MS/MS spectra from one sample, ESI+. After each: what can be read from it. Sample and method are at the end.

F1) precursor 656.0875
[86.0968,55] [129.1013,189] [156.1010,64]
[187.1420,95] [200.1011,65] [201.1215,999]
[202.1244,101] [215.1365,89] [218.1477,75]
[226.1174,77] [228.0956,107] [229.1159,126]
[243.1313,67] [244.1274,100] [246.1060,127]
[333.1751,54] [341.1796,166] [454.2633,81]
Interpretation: Not annotated. Observed at 4.2 min.

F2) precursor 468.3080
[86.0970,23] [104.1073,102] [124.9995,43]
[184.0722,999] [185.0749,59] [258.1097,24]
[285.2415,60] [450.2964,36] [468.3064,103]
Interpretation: LPC 14:0, C22H46NO7P, [M+H]+; lysophosphatidylcholine by its class-specific fragments. Branching and the place of the chain on the backbone are not determined. Observed at 5.9 min.
Annotated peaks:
  104.1073 C5H14NO+
  124.9995 C2H6O4P+
  184.0722 C5H15NO4P+
  285.2415 C17H33O3+
  468.3064 C22H47NO7P+ precursor

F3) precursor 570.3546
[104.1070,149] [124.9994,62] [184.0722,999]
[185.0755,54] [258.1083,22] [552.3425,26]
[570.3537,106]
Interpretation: Lipid: LPC 22:5 (C30H52NO7P, [M+H]+). The chain is known only by its carbons and double bonds. Observed at 6.5 min.
Annotated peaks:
  104.1070 C5H14NO+
  124.9994 C2H6O4P+
  184.0722 C5H15NO4P+
  570.3537 C30H53NO7P+ precursor

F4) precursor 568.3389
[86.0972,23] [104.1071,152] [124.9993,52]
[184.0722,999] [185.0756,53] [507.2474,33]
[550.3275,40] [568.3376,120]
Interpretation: Lipid: LPC 22:6 (C30H50NO7P, [M+H]+). Observed at 6.3 min.
Annotated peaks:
  104.1071 C5H14NO+
  124.9993 C2H6O4P+
  184.0722 C5H15NO4P+
  550.3275 C30H49NO6P+ loss of H2O
  568.3376 C30H51NO7P+ precursor

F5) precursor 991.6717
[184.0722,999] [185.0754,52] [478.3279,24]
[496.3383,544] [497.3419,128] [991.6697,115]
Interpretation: Composition C48H101N2O14P2+; not identified further. Class: Glycerophospholipids. (p = 0.98). Observed at 6.4 min.
Annotated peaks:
  184.0722 C5H15NO4P+
  496.3383 C24H51NO7P+
  991.6697 C48H101N2O14P2+ precursor

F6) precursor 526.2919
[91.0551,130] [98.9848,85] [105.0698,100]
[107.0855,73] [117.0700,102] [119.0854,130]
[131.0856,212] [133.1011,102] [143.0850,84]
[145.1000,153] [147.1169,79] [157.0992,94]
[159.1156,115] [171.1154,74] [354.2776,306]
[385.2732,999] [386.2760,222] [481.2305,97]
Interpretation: Composition C27H45NO7P+; not identified further. Class: Glycerophospholipids. (p = 1.00). Observed at 6.3 min.
Annotated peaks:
  98.9848 H4O4P+
  105.0698 C8H9+
  107.0855 C8H11+
  117.0700 C9H9+
  119.0854 C9H11+
  131.0856 C10H11+
  133.1011 C10H13+
  143.0850 C11H11+
  145.1000 C11H13+
  147.1169 C11H15+
  159.1156 C12H15+
  385.2732 C25H37O3+

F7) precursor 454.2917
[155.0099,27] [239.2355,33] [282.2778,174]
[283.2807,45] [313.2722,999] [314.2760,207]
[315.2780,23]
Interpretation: Fragments are those of a lysophosphatidylethanolamine. Mass fits LPE 16:0, C21H44NO7P, as [M+H]+. Branching and the place of the chain on the backbone are not determined. Observed at 6.5 min.
Annotated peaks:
  282.2778 C18H36NO+
  313.2722 C19H37O3+

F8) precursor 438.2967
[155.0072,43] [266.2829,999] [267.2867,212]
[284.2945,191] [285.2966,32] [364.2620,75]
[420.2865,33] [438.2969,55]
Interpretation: C21H44NO6P, [M+H]+: LPE O-16:1 or an isomer (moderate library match). Double-bond position and branching are not determined. Compound class: ether lysophosphatidylethanolamine. Observed at 6.6 min.
Annotated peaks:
  266.2829 C18H36N+
  284.2945 C18H38NO+
  364.2620 C18H39NO4P+ loss of C3H6O2
  420.2865 C21H43NO5P+ loss of H2O
  438.2969 C21H45NO6P+ precursor

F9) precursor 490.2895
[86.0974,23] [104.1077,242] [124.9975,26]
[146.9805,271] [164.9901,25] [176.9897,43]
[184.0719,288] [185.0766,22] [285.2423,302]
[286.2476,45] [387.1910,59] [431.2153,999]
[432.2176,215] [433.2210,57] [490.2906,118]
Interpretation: C22H46NO7P, [M+Na]+: LPC 14:0 or an isomer (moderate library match). Class: lysophosphatidylcholine. Observed at 5.9 min.
Annotated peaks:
  104.1077 C5H14NO+
  146.9805 C2H5NaO4P+
  184.0719 C9H12O4+•
  285.2423 C17H33O3+
  387.1910 C17H33NaO6P+
  431.2153 C19H37NaO7P+ loss of C3H9N
  490.2906 C22H46NNaO7P+ precursor

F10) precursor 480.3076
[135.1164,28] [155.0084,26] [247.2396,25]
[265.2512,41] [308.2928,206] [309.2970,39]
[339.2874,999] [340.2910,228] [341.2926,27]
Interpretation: [M+H]+ of LPE 18:1, C23H46NO7P (rule-based lipid annotation). Observed at 6.6 min.
Annotated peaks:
  265.2512 C18H33O+
  308.2928 C20H38NO+
  339.2874 C21H39O3+

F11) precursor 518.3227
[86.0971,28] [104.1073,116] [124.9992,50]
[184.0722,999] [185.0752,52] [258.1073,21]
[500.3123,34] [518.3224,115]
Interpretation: Fragments are those of a lysophosphatidylcholine. Mass fits LPC 18:3, C26H48NO7P, as [M+H]+. Double-bond position and branching are not determined. Observed at 6.0 min.
Annotated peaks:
  104.1073 C5H14NO+
  124.9992 C2H6O4P+
  184.0722 C5H15NO4P+
  518.3224 C26H49NO7P+ precursor

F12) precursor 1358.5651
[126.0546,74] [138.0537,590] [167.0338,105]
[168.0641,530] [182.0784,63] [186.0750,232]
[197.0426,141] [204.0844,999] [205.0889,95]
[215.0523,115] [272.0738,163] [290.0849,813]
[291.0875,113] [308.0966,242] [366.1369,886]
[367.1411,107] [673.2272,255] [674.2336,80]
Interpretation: No annotation. Observed at 4.3 min.

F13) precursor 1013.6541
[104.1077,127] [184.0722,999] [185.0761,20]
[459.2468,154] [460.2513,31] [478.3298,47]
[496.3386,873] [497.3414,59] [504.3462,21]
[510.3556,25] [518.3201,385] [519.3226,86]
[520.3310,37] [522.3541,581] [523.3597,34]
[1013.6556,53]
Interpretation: Composition C48H100N2NaO14P2+; not identified further. Class: Glycerophospholipids. (p = 0.96). Observed at 6.6 min.
Annotated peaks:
  104.1077 C5H14NO+
  518.3201 C24H50NNaO7P+
  1013.6556 C48H100N2NaO14P2+ precursor

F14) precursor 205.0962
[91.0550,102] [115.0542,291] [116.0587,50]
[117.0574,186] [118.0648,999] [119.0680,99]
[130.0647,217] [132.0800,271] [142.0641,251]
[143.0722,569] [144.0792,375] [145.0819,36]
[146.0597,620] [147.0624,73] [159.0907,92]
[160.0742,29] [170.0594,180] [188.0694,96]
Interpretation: [M+H]+, C11H12N2O2, C(c1c[nH]c2ccccc12)C(N)C(=O)O, Tryptophan [level 2] A positional isomer or stereoisomer could give the same spectrum. Class: Organoheterocyclic compounds / Indoles and derivatives. Observed at 0.8 min.
Annotated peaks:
  91.0550 C7H7+
  115.0542 C9H7+ loss of C2H6N2O2
  117.0574 C8H7N+•
  118.0648 C8H8N+ (piece *c1c[nH]c2ccccc12)
  130.0647 C9H8N+ indolylmethyl (quinolinium)
  132.0800 C9H10N+ (piece *Cc1c[nH]c2ccccc12)
  142.0641 C10H8N+ loss of CH5NO2
  143.0722 C10H9N+•
  146.0597 C9H8NO+ loss of C2H5NO
  159.0907 C10H11N2+ tryptophan immonium
  170.0594 C11H8NO+ loss of H2O + NH3
  188.0694 C11H10NO2+ loss of NH3

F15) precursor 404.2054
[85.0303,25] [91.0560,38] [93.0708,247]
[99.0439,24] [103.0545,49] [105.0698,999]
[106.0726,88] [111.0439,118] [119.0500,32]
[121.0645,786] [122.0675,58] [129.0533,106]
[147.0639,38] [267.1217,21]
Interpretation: C22H30NO6+; most likely C22H26O6 as [M+NH4]+. No structure assigned. (p = 0.95). Observed at 5.3 min.
Candidates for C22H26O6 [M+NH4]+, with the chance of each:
  Cc1ccc(C2OC3COC(c4ccc(C)cc4)OC3C(C(O)CO)O2)cc1 0.47
  Cc1ccc(C2OCC(C(O)C(O)C3COC(c4ccc(C)cc4)O3)O2)cc1 0.09
  Cc1ccccc1C1OC2COC(c3ccccc3C)OC2C(C(O)CO)O1 0.04
  Cc1ccc(C2OCC(C3OC(c4ccc(C)cc4)OC3C(O)CO)O2)cc1 0.03
  not listed 0.37
Annotated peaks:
  103.0545 C8H7+
  105.0698 C8H9+
  111.0439 C6H7O2+
  121.0645 C8H9O+

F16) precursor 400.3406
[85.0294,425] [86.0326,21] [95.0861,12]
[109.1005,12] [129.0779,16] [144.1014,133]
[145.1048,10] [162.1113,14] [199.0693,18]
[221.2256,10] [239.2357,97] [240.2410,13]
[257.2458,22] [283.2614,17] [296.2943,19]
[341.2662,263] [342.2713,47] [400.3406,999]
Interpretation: CAR 16:0, C23H45NO4, [M+H]+; acylcarnitine by its class-specific fragments. The spectrum gives chain length, not branching or attachment site. Observed at 6.7 min.
Annotated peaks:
  144.1014 C7H14NO2+
  239.2357 C16H31O+
  283.2614 C18H35O2+
  296.2943 C19H38NO+
  400.3406 C23H46NO4+ precursor

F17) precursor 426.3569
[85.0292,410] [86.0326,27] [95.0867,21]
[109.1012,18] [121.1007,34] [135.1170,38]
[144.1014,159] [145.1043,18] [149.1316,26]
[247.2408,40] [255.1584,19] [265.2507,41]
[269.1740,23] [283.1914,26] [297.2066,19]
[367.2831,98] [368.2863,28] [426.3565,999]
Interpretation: Lipid: CAR 18:1 (C25H47NO4, [M+H]+). Observed at 6.8 min.
Annotated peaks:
  85.0292 C4H5O2+
  109.1012 C8H13+
  121.1007 C9H13+
  135.1170 C10H15+
  144.1014 C7H14NO2+
  149.1316 C11H17+
  247.2408 C18H31+
  255.1584 C14H23O4+
  269.1740 C15H25O4+
  297.2066 C17H29O4+
  367.2831 C22H39O4+ loss of C3H9N
  426.3565 C25H48NO4+ precursor

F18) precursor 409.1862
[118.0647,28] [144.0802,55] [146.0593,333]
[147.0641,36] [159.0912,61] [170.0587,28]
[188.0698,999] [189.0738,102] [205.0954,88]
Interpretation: Composition C22H25N4O4+; not identified further. Class: Indoles and derivatives. (p = 0.99). Observed at 0.8 min.
Candidates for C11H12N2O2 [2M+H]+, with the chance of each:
  Tryptophan, NC(Cc1c[nH]c2ccccc12)C(=O)O 0.30
  not listed 0.70
Annotated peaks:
  144.0802 C10H10N+
  146.0593 C9H8NO+
  159.0912 C10H11N2+
  188.0698 C11H10NO2+

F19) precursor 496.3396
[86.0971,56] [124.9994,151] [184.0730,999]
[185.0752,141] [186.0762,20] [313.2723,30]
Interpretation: Composition C24H51NO7P+; not identified further. Class: Glycerophospholipids. (p = 0.99). Observed at 6.4 min.
Annotated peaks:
  86.0971 C5H12N+
  124.9994 C2H6O4P+
  184.0730 C5H15NO4P+

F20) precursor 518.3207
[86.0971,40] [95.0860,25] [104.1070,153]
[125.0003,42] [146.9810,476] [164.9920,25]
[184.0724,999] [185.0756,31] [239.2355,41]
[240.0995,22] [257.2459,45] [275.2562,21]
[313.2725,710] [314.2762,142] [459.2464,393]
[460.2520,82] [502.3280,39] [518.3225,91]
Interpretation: Composition C24H50NNaO7P+; not identified further. Class: Glycerophospholipids. (p = 1.00). Observed at 6.5 min.
Annotated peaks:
  104.1070 C5H14NO+
  146.9810 C2H5NaO4P+
  239.2355 C16H31O+
  257.2459 C16H33O2+
  313.2725 C19H37O3+
  459.2464 C21H41NaO7P+ loss of C3H9N
  518.3225 C24H50NNaO7P+ precursor

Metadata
Sample origin: Mus musculus
MS platform: impact
Material: caecum tissue
Method: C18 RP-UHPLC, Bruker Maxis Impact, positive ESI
Health: colorectal cancer
Extract: methanol-water (1:1)
Data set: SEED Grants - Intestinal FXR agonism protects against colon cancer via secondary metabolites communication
